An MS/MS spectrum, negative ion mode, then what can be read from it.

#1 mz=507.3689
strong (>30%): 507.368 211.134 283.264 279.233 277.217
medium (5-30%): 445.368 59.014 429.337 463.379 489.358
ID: Composition C30H51O6-; not identified further. (p = 0.99). Energy setting: 30.
Peak formulas, by exact mass: m/z 59.014 C2H3O2- | m/z 211.134 C12H19O3- | m/z 277.217 C18H29O2- | m/z 279.233 C18H31O2- | m/z 283.264 C18H35O2- | m/z 429.337 C28H45O3- (C2H6O3 lost) | m/z 445.368 C29H49O3- (CH2O3 lost) | m/z 463.379 C29H51O4- (CO2 lost) | m/z 489.358 C30H49O5- (H2O lost) | m/z 507.368 C30H51O6- (precursor)

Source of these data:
Study organism: Homo sapiens
Data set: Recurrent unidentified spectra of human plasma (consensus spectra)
